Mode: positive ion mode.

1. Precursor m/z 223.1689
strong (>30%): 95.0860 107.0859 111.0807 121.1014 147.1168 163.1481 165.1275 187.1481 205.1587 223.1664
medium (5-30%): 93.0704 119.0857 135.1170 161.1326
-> Not annotated. Eluted at 507 s.

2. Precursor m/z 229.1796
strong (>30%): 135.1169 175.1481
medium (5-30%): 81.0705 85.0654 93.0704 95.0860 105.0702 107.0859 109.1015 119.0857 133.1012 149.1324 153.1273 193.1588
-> Ion C13H25O3+, likely [M+H]+ of C13H24O3; structure open. (p = 0.94). Eluted at 511 s.
Assigned peaks: 81.0705 C6H9+; 85.0654 C5H9O+; 93.0704 C7H9+; 95.0860 C7H11+; 105.0702 C8H9+; 107.0859 C8H11+; 109.1015 C8H13+; 119.0857 C9H11+; 133.1012 C10H13+; 135.1169 C10H15+; 149.1324 C11H17+; 153.1273 C10H17O+; 175.1481 C13H19+; 193.1588 C13H21O+

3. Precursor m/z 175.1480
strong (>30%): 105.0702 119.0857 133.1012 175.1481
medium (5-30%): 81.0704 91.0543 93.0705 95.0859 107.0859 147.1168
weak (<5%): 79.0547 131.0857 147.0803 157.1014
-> Composition C13H19+; not identified further. (p = 1.00). Eluted at 511 s.
Assigned peaks: 79.0547 C6H7+; 81.0704 C6H9+; 91.0543 C7H7+; 93.0705 C7H9+; 95.0859 C7H11+; 105.0702 C8H9+; 107.0859 C8H11+; 119.0857 C9H11+; 131.0857 C10H11+; 133.1012 C10H13+; 147.1168 C11H15+; 175.1481 C13H19+ precursor
Possible structures for C13H20O [M+H-H2O]+ (probability): 12% 2,5,5-trimethyl-1,3,6,7-tetrahydronaphthalen-2-ol, CC1(O)CC=C2C(=CCCC2(C)C)C1; 3% CC1=CC2=CC(O)CC(C)(C)C2CC1 (in silico); 85% something else

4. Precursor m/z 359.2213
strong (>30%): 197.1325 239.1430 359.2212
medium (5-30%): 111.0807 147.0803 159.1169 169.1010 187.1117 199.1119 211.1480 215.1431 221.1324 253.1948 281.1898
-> Composition C22H31O4+; not identified further. (p = 1.00). Eluted at 500 s.
Assigned peaks: 111.0807 C7H11O+; 147.0803 C10H11O+; 159.1169 C12H15+; 169.1010 C13H13+; 187.1117 C13H15O+; 197.1325 C15H17+; 199.1119 C14H15O+; 211.1480 C16H19+; 215.1431 C15H19O+; 239.1430 C17H19O+; 253.1948 C19H25+; 281.1898 C20H25O+; 359.2212 C22H31O4+ precursor

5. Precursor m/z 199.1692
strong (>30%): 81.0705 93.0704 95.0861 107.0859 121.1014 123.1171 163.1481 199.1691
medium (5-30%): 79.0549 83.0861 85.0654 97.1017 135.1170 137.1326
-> Composition C12H23O2+; not identified further. (p = 1.00). Eluted at 509 s.
Assigned peaks: 79.0549 C6H7+; 81.0705 C6H9+; 83.0861 C6H11+; 85.0654 C5H9O+; 93.0704 C7H9+; 95.0861 C7H11+; 97.1017 C7H13+; 107.0859 C8H11+; 121.1014 C9H13+; 123.1171 C9H15+; 135.1170 C10H15+; 137.1326 C10H17+; 163.1481 C12H19+; 199.1691 C12H23O2+ precursor

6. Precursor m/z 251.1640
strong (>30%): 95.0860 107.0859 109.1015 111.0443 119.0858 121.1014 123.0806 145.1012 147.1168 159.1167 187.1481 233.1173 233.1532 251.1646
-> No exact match. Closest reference: 5-hydroxyculmorin, CC1(C)C(O)CCC2(C)C3C(O)CC2(C)C(O)C31 ([M+H-H2O]+ 237.1849), shifted by +13.9793 (+O -H2). Ion formula C15H23O3+. The formula is firmer than the structure. Eluted at 503 s.
Assigned peaks: 95.0860 C7H11+; 107.0859 C8H11+; 109.1015 C8H13+; 111.0443 C6H7O2+; 119.0858 C9H11+; 121.1014 C9H13+; 123.0806 C8H11O+; 145.1012 C11H13+; 147.1168 C11H15+; 159.1167 C12H15+; 233.1532 C15H21O2+; 251.1646 C15H23O3+ precursor

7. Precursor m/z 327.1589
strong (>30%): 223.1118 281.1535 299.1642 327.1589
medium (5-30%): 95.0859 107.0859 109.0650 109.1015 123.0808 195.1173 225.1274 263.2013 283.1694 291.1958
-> Composition C20H23O4+; not identified further. (p = 1.00). Eluted at 509 s.
Assigned peaks: 95.0859 C7H11+; 107.0859 C8H11+; 109.0650 C7H9O+; 109.1015 C8H13+; 123.0808 C8H11O+; 195.1173 C15H15+; 223.1118 C16H15O+; 225.1274 C16H17O+; 281.1535 C19H21O2+; 283.1694 C19H23O2+; 299.1642 C19H23O3+; 327.1589 C20H23O4+ precursor

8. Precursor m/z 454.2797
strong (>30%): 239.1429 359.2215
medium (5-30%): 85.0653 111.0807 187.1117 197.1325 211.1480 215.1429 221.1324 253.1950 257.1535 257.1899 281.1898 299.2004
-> Ion C24H40NO7+, likely [M+NH4]+ of C24H36O7; structure open. (p = 0.99). Eluted at 500 s.
Assigned peaks: 85.0653 C5H9O+; 111.0807 C7H11O+; 187.1117 C13H15O+; 197.1325 C15H17+; 211.1480 C16H19+; 215.1429 C15H19O+; 221.1324 C17H17+; 239.1429 C17H19O+; 257.1899 C18H25O+; 359.2215 C22H31O4+

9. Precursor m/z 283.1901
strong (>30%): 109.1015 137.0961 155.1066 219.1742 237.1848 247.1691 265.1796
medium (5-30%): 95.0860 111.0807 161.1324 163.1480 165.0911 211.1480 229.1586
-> Composition C16H27O4+; not identified further. (p = 0.99). Eluted at 515 s.
Assigned peaks: 95.0860 C7H11+; 109.1015 C8H13+; 111.0807 C7H11O+; 137.0961 C9H13O+; 155.1066 C9H15O2+; 161.1324 C12H17+; 163.1480 C12H19+; 165.0911 C10H13O2+; 211.1480 C16H19+; 219.1742 C15H23O+; 229.1586 C16H21O+; 237.1848 C15H25O2+; 247.1691 C16H23O2+; 265.1796 C16H25O3+

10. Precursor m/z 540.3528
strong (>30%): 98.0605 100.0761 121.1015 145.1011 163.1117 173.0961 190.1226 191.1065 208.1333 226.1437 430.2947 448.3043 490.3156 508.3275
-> Composition C29H50NO8+; not identified further. (p = 0.99). Eluted at 504 s.
Assigned peaks: 98.0605 C5H8NO+; 100.0761 C5H10NO+; 121.1015 C9H13+; 145.1011 C11H13+; 163.1117 C11H15O+; 173.0961 C12H13O+; 190.1226 C12H16NO+; 191.1065 C12H15O2+; 208.1333 C12H18NO2+; 226.1437 C12H20NO3+; 430.2947 C26H40NO4+; 490.3156 C28H44NO6+; 508.3275 C28H46NO7+

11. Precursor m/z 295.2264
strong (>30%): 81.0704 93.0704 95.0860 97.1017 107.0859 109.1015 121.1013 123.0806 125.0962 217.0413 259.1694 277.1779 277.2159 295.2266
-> Composition C18H31O3+; not identified further. (p = 1.00). Eluted at 493 s.
Assigned peaks: 81.0704 C6H9+; 93.0704 C7H9+; 95.0860 C7H11+; 97.1017 C7H13+; 107.0859 C8H11+; 109.1015 C8H13+; 121.1013 C9H13+; 123.0806 C8H11O+; 125.0962 C8H13O+; 277.2159 C18H29O2+; 295.2266 C18H31O3+ precursor

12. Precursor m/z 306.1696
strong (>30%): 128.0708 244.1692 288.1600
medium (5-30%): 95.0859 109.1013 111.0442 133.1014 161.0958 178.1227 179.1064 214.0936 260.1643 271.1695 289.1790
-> Not annotated. Eluted at 505 s.

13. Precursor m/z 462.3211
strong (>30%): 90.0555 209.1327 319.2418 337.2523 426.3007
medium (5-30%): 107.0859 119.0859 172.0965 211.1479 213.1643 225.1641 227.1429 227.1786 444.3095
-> C27H45NO6, seen as [M+H-H2O]+. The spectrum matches Ala-CA, CC(NC(=O)CCC(C)C1CCC2C3C(O)CC4CC(O)CCC4(C)C3CC(O)C12C)C(=O)O (MSI level 2). Eluted at 508 s.
Assigned peaks: 90.0555 C3H8NO2+; 107.0859 C8H11+; 119.0859 C9H11+; 172.0965 C8H14NO3+ from *C(C)CCC(=O)NC(C)C(=O)O; 209.1327 C16H17+; 211.1479 C16H19+; 213.1643 C16H21+; 225.1641 C17H21+; 227.1429 C16H19O+; 319.2418 C24H31+; 337.2523 C24H33O+; 426.3007 C27H40NO3+

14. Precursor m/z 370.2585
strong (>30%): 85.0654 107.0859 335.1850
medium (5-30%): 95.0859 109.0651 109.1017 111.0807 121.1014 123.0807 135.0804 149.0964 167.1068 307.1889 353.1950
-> Ion C20H36NO5+, likely [M+NH4]+ of C20H32O5; structure open. (p = 0.95). Eluted at 503 s.
Assigned peaks: 85.0654 C5H9O+; 95.0859 C7H11+; 107.0859 C8H11+; 109.0651 C7H9O+; 109.1017 C8H13+; 111.0807 C7H11O+; 121.1014 C9H13+; 123.0807 C8H11O+; 135.0804 C9H11O+; 149.0964 C10H13O+; 167.1068 C10H15O2+

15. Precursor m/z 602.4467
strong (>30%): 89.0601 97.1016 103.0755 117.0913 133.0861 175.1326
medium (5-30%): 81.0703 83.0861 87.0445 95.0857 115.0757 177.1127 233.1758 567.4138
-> Ion C29H64NO11+, likely [M+NH4]+ of C29H60O11; structure open. (p = 0.95). Eluted at 507 s.
Assigned peaks: 81.0703 C6H9+; 83.0861 C6H11+; 87.0445 C4H7O2+; 89.0601 C4H9O2+; 95.0857 C7H11+; 97.1016 C7H13+; 103.0755 C5H11O2+; 115.0757 C6H11O2+; 117.0913 C6H13O2+; 133.0861 C6H13O3+; 175.1326 C9H19O3+; 177.1127 C8H17O4+; 233.1758 C12H25O4+
Possible structures for C29H60O11 [M+NH4]+ (probability): 6% CCCCCCCCCCCCC(OO)OCCOCCOCCOCCOCCOCCOCCOCCO; 5% OCCCCCCCCCCCOCCOCCOCCOCCOCCOCCOCCOCCOCCO (in silico); 5% CCCCCCCCCC(O)COCCOCCOCCOCCOCCOCCOCCOCCOCCO; 84% something else

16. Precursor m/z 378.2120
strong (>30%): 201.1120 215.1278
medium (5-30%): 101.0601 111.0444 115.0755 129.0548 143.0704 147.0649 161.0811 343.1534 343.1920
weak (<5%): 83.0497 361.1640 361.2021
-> Ion C17H32NO8+, likely [M+NH4]+ of C17H28O8; structure open. Class: Carboxylic acids and derivatives. (p = 0.99). Eluted at 487 s.
Assigned peaks: 83.0497 C5H7O+; 101.0601 C5H9O2+; 111.0444 C6H7O2+; 115.0755 C6H11O2+; 129.0548 C6H9O3+; 143.0704 C7H11O3+; 147.0649 C6H11O4+; 161.0811 C7H13O4+; 201.1120 C10H17O4+; 215.1278 C11H19O4+

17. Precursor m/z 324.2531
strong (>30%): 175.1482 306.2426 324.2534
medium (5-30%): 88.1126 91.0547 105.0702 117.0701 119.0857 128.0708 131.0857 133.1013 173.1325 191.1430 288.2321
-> Ion C19H34NO3+, likely [M+H]+ of C19H33NO3; structure open. (p = 0.88). Eluted at 502 s.
Assigned peaks: 88.1126 C5H14N+; 91.0547 C7H7+; 105.0702 C8H9+; 117.0701 C9H9+; 119.0857 C9H11+; 128.0708 C6H10NO2+; 131.0857 C10H11+; 133.1013 C10H13+; 173.1325 C13H17+; 175.1482 C13H19+; 191.1430 C13H19O+; 288.2321 C19H30NO+; 306.2426 C19H32NO2+; 324.2534 C19H34NO3+ precursor

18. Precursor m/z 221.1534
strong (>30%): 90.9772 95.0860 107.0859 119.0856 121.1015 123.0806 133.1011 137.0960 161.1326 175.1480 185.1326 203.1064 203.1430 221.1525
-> No annotation. Eluted at 495 s.

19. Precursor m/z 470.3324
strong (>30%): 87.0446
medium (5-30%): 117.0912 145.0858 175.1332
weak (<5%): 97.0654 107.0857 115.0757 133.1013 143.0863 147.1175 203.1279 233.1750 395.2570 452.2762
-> Ion C22H48NO9+, likely [M+NH4]+ of C22H44O9; structure open. (p = 0.97). Eluted at 510 s.
Assigned peaks: 87.0446 C4H7O2+; 117.0912 C6H13O2+; 145.0858 C7H13O3+; 175.1332 C9H19O3+

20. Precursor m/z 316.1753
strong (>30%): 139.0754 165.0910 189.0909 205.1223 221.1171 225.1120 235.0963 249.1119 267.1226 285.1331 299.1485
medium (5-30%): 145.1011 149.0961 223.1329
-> Ion C15H26NO6+, likely [M+NH4]+ of C15H22O6; structure open. (p = 0.99). Eluted at 512 s.
Assigned peaks: 139.0754 C8H11O2+; 145.1011 C11H13+; 149.0961 C10H13O+; 165.0910 C10H13O2+; 189.0909 C12H13O2+; 205.1223 C13H17O2+; 221.1171 C13H17O3+; 223.1329 C13H19O3+; 225.1120 C12H17O4+; 235.0963 C13H15O4+; 249.1119 C14H17O4+; 267.1226 C14H19O5+; 285.1331 C14H21O6+; 299.1485 C15H23O6+

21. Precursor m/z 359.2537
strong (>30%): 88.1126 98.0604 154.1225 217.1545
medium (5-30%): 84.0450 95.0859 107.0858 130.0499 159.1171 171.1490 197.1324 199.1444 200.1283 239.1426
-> Ion C18H35N2O5+, likely [M+H]+ of C18H34N2O5; structure open. Class: Carboxylic acids and derivatives. (p = 0.90). Eluted at 498 s.
Assigned peaks: 84.0450 C4H6NO+; 88.1126 C5H14N+; 95.0859 C7H11+; 98.0604 C5H8NO+; 107.0858 C8H11+; 130.0499 C5H8NO3+; 154.1225 C9H16NO+; 159.1171 C12H15+; 171.1490 C9H19N2O+; 197.1324 C15H17+; 199.1444 C10H19N2O2+; 200.1283 C10H18NO3+; 217.1545 C10H21N2O3+

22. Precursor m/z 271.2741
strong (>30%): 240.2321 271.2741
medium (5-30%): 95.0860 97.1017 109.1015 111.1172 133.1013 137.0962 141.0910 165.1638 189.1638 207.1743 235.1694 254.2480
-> Ion C16H35N2O+, likely [M+H]+ of C16H34N2O; structure open. (p = 0.95). Eluted at 514 s.
Assigned peaks: 95.0860 C7H11+; 97.1017 C7H13+; 109.1015 C8H13+; 111.1172 C8H15+; 133.1013 C10H13+; 137.0962 C9H13O+; 240.2321 C15H30NO+; 254.2480 C16H32NO+; 271.2741 C16H35N2O+ precursor

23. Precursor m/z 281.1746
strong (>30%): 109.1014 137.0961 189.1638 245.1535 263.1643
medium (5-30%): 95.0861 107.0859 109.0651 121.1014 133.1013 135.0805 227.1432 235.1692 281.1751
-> Composition C16H25O4+; not identified further. (p = 1.00). Eluted at 497 s.
Assigned peaks: 95.0861 C7H11+; 107.0859 C8H11+; 109.0651 C7H9O+; 109.1014 C8H13+; 121.1014 C9H13+; 133.1013 C10H13+; 135.0805 C9H11O+; 137.0961 C9H13O+; 189.1638 C14H21+; 227.1432 C16H19O+; 235.1692 C15H23O2+; 245.1535 C16H21O2+; 263.1643 C16H23O3+; 281.1751 C16H25O4+ precursor

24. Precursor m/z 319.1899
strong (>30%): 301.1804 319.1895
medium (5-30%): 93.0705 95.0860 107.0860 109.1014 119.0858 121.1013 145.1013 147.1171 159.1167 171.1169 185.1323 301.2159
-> Composition C19H27O4+; not identified further. (p = 1.00). Eluted at 500 s.
Assigned peaks: 93.0705 C7H9+; 95.0860 C7H11+; 107.0860 C8H11+; 109.1014 C8H13+; 119.0858 C9H11+; 121.1013 C9H13+; 145.1013 C11H13+; 147.1171 C11H15+; 159.1167 C12H15+; 171.1169 C13H15+; 185.1323 C14H17+; 301.1804 C19H25O3+; 319.1895 C19H27O4+ precursor

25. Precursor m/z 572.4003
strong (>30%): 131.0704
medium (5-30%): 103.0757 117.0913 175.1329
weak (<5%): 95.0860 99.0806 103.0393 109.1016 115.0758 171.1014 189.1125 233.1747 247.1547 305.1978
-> Ion C27H58NO11+, likely [M+NH4]+ of C27H54O11; structure open. (p = 0.99). Eluted at 510 s.
Assigned peaks: 103.0757 C5H11O2+; 117.0913 C6H13O2+; 131.0704 C6H11O3+; 175.1329 C9H19O3+; 189.1125 C9H17O4+
Possible structures for C27H54O11 [M+NH4]+ (probability): 21% CC(O)COC(C)COC(C)COC(C)COC(C)COC(C)COC(C)COC(C)COC(C)C(=O)O (in silico); 6% CC(O)COC(C)COC(C)COC(C)C(=O)OC(C)COC(C)COC(C)COC(C)COC(C)CO; 4% CC(O)COC(C)COC(C)COC(C)COC(C)COC(C)COC(C)COC(C)COCCC(=O)O; 69% something else

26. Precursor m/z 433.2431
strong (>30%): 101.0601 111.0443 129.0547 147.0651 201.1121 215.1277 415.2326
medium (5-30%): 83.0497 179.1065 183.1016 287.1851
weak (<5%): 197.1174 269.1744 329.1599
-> Composition C21H37O9+; not identified further. (p = 0.96). Eluted at 492 s.
Assigned peaks: 83.0497 C5H7O+; 101.0601 C5H9O2+; 111.0443 C6H7O2+; 129.0547 C6H9O3+; 147.0651 C6H11O4+; 179.1065 C11H15O2+; 183.1016 C10H15O3+; 197.1174 C11H17O3+; 201.1121 C10H17O4+; 215.1277 C11H19O4+; 287.1851 C15H27O5+; 415.2326 C21H35O8+

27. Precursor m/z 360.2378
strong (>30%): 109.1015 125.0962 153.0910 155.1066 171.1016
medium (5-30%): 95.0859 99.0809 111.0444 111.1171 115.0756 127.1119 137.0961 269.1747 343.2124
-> Composition C18H34NO6+; not identified further. (p = 1.00). Eluted at 489 s.
Assigned peaks: 95.0859 C7H11+; 99.0809 C6H11O+; 109.1015 C8H13+; 111.0444 C6H7O2+; 111.1171 C8H15+; 115.0756 C6H11O2+; 125.0962 C8H13O+; 127.1119 C8H15O+; 137.0961 C9H13O+; 153.0910 C9H13O2+; 155.1066 C9H15O2+; 171.1016 C9H15O3+; 269.1747 C15H25O4+; 343.2124 C18H31O6+

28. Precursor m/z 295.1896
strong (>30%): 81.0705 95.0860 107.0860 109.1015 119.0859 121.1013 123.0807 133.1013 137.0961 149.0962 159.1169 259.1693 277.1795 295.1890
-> Unassigned. Eluted at 496 s.

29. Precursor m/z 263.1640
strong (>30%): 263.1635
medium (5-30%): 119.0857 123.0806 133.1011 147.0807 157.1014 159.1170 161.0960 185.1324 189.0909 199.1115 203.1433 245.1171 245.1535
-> Composition C16H23O3+; not identified further. (p = 1.00). Eluted at 493 s.
Assigned peaks: 119.0857 C9H11+; 123.0806 C8H11O+; 133.1011 C10H13+; 147.0807 C10H11O+; 157.1014 C12H13+; 159.1170 C12H15+; 161.0960 C11H13O+; 185.1324 C14H17+; 189.0909 C12H13O2+; 199.1115 C14H15O+; 203.1433 C14H19O+; 245.1535 C16H21O2+; 263.1635 C16H23O3+ precursor

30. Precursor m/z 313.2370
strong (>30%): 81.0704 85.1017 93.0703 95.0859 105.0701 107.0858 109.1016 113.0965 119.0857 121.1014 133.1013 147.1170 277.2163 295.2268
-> Composition C18H33O4+; not identified further. (p = 0.99). Eluted at 495 s.
Assigned peaks: 81.0704 C6H9+; 85.1017 C6H13+; 93.0703 C7H9+; 95.0859 C7H11+; 105.0701 C8H9+; 107.0858 C8H11+; 109.1016 C8H13+; 113.0965 C7H13O+; 119.0857 C9H11+; 121.1014 C9H13+; 133.1013 C10H13+; 147.1170 C11H15+; 277.2163 C18H29O2+; 295.2268 C18H31O3+
Possible structures for C18H32O4 [M+H]+ (probability): 13% 10,12-dioxooctadecanoic acid, CCCCCCC(=O)CC(=O)CCCCCCCCC(=O)O; 87% something else

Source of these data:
Source given for the study: environmental samples
Instrument: Q Exactive
Preparation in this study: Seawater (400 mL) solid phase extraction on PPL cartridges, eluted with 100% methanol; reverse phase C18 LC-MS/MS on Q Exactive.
Sample: method: C18 reverse phase, Q Exactive; extract: solid phase extraction (PPL), methanol elution; depth (m): 14; setting: nearshore; material: seawater dissolved organic matter
Data set: DOM samples from Aruba 2019
